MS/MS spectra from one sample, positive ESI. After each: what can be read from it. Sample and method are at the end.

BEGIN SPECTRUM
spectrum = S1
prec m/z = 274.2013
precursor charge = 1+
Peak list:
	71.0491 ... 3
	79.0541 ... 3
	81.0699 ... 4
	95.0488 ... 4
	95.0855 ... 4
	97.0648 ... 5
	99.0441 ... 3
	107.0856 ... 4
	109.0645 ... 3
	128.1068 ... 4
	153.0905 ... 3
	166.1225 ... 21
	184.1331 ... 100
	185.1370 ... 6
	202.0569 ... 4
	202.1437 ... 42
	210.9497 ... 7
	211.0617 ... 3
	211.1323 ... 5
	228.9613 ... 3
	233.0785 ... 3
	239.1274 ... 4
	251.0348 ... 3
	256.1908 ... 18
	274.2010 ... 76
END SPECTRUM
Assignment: Ion formula C14H28NO4+; adduct and structure open. Estimated probability 0.99. Retention time: 161 s.
Fragment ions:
274.2010: C14H28NO4+ precursor
256.1908: C14H26NO3+ (H2O lost)
211.1323: C12H19O3+ (C2H9NO lost)
202.1437: C10H20NO3+ (C4H8O lost)
184.1331: C10H18NO2+ (C4H10O2 lost)
97.0648: C6H9O+ (C8H19NO3 lost)
81.0699: C6H9+ (C8H19NO4 lost)

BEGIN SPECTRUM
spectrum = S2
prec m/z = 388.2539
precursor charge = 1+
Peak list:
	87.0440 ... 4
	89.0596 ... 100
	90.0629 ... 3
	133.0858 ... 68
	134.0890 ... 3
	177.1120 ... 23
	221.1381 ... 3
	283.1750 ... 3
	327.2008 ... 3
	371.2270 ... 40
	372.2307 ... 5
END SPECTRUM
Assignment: [M+NH4]+ of C16H34O9: Octaethylene glycol, OCCOCCOCCOCCOCCOCCOCCOCCO. Estimated probability 0.91. Retention time: 163 s.
Possible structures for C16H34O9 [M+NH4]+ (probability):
Octaethylene glycol, OCCOCCOCCOCCOCCOCCOCCOCCO 0.91
none of these 0.09
Fragment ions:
371.2270: C16H35O9+ (NH3 lost)
177.1120: C8H17O4+ (*CCOCCOCCOCCO)
133.0858: C6H13O3+ (*CCOCCOCCO)
89.0596: C4H9O2+ (*CCOCCO)
87.0440: C4H7O2+

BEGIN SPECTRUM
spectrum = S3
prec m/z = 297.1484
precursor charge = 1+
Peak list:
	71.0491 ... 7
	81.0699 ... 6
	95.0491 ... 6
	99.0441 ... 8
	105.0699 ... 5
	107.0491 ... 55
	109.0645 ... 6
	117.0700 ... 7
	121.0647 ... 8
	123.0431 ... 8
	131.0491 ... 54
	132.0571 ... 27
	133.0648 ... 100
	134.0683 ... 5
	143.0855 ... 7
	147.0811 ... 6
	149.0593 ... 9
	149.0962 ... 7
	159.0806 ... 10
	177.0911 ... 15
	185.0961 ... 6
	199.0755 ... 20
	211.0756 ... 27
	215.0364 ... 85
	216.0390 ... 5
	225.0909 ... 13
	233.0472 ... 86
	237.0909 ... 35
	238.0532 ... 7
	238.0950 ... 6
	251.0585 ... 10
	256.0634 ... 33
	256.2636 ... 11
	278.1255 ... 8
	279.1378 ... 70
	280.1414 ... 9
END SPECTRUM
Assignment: Ion C19H21O3+, likely [M+H]+ of C19H20O3; structure open. Estimated probability 0.95. Retention time: 177 s.
Fragment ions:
279.1378: C19H19O2+ (H2O lost)
237.0909: C16H13O2+ (C3H8O lost)
225.0909: C15H13O2+ (C4H8O lost)
211.0756: C14H11O2+ (C5H10O lost)
199.0755: C13H11O2+ (C6H10O lost)
185.0961: C13H13O+ (C6H8O2 lost)
177.0911: C11H13O2+ (C8H8O lost)
159.0806: C11H11O+ (C8H10O2 lost)
149.0962: C10H13O+ (C9H8O2 lost)
149.0593: C9H9O2+ (C10H12O lost)
147.0811: C10H11O+ (C9H10O2 lost)
143.0855: C11H11+ (C8H10O3 lost)
133.0648: C9H9O+ (C10H12O2 lost)
132.0571: C9H8O+•
131.0491: C9H7O+ (C10H14O2 lost)
123.0431: C7H7O2+ (C12H14O lost)
121.0647: C8H9O+ (C11H12O2 lost)
117.0700: C9H9+ (C10H12O3 lost)
109.0645: C7H9O+ (C12H12O2 lost)
107.0491: C7H7O+ (C12H14O2 lost)
105.0699: C8H9+ (C11H12O3 lost)
99.0441: C5H7O2+ (C14H14O lost)
95.0491: C6H7O+
81.0699: C6H9+
71.0491: C4H7O+

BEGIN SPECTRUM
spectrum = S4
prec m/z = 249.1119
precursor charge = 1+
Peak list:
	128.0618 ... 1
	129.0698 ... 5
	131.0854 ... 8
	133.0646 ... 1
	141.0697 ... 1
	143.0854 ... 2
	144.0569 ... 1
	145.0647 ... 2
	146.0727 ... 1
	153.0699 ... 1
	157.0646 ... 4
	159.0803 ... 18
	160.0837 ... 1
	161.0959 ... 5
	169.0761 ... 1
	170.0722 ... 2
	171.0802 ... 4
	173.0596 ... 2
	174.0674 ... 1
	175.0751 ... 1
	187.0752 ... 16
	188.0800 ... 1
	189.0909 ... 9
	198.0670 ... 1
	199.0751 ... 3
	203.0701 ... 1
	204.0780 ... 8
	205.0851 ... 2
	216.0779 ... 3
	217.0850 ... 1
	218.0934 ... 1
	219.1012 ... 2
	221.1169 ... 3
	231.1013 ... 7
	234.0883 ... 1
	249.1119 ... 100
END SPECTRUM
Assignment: Ion formula C14H17O4+; adduct and structure open. Estimated probability 1.00. Retention time: 178 s.
Fragment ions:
249.1119: C14H17O4+ precursor
231.1013: C14H15O3+ (H2O lost)
221.1169: C13H17O3+ (CO lost)
219.1012: C13H15O3+ (CH2O lost)
217.0850: C13H13O3+ (CH4O lost)
216.0779: C13H12O3+•
205.0851: C12H13O3+ (C2H4O lost)
204.0780: C12H12O3+•
203.0701: C12H11O3+ (C2H6O lost)
199.0751: C13H11O2+ (CH6O2 lost)
189.0909: C12H13O2+ (C2H4O2 lost)
187.0752: C12H11O2+ (C2H6O2 lost)
175.0751: C11H11O2+ (C3H6O2 lost)
173.0596: C11H9O2+ (C3H8O2 lost)
171.0802: C12H11O+ (C2H6O3 lost)
161.0959: C11H13O+ (C3H4O3 lost)
159.0803: C11H11O+ (C3H6O3 lost)
157.0646: C11H9O+ (C3H8O3 lost)
153.0699: C12H9+ (C2H8O4 lost)
145.0647: C10H9O+ (C4H8O3 lost)
143.0854: C11H11+ (C3H6O4 lost)
141.0697: C11H9+ (C3H8O4 lost)
133.0646: C9H9O+ (C5H8O3 lost)
131.0854: C10H11+ (C4H6O4 lost)
129.0698: C10H9+ (C4H8O4 lost)

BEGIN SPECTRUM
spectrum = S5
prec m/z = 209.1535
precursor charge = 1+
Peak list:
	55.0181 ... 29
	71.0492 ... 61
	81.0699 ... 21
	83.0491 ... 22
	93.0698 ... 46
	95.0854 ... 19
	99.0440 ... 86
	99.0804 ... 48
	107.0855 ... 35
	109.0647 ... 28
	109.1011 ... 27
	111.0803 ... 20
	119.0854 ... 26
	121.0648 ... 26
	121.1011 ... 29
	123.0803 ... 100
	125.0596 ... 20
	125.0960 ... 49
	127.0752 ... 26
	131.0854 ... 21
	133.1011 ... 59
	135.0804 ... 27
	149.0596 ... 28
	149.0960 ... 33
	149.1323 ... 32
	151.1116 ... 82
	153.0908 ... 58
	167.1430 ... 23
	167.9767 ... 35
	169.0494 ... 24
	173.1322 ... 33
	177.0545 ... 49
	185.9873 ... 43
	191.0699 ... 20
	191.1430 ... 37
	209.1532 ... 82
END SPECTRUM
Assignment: Ion formula C13H21O2+; adduct and structure open. Estimated probability 1.00. Retention time: 180 s.
Fragment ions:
209.1532: C13H21O2+ precursor
191.1430: C13H19O+ (H2O lost)
173.1322: C13H17+ (2 H2O lost)
167.1430: C11H19O+ (C2H2O lost)
153.0908: C9H13O2+ (C4H8 lost)
151.1116: C10H15O+ (C3H6O lost)
149.1323: C11H17+ (C2H4O2 lost)
149.0960: C10H13O+ (C3H8O lost)
135.0804: C9H11O+ (C4H10O lost)
133.1011: C10H13+ (C3H8O2 lost)
131.0854: C10H11+ (C3H10O2 lost)
127.0752: C7H11O2+ (C6H10 lost)
125.0960: C8H13O+ (C5H8O lost)
125.0596: C7H9O2+ (C6H12 lost)
123.0803: C8H11O+ (C5H10O lost)
121.1011: C9H13+ (C4H8O2 lost)
121.0648: C8H9O+ (C5H12O lost)
119.0854: C9H11+ (C4H10O2 lost)
111.0803: C7H11O+ (C6H10O lost)
109.1011: C8H13+ (C5H8O2 lost)
109.0647: C7H9O+ (C6H12O lost)
107.0855: C8H11+ (C5H10O2 lost)
99.0804: C6H11O+ (C7H10O lost)
99.0440: C5H7O2+ (C8H14 lost)
95.0854: C7H11+ (C6H10O2 lost)
93.0698: C7H9+ (C6H12O2 lost)
83.0491: C5H7O+ (C8H14O lost)
81.0699: C6H9+ (C7H12O2 lost)
71.0492: C4H7O+ (C9H14O lost)
55.0181: C3H3O+ (C10H18O lost)

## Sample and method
Source given for the study: built environment
Mass spectrometer: Q Exactive
Surface location: floor_addIfOfficeOrLab
Method: C18 positive ESI Q Exactive Plus
Material: vinyl surface swab
Setting: office building
Extract: 50% ethanol
Study: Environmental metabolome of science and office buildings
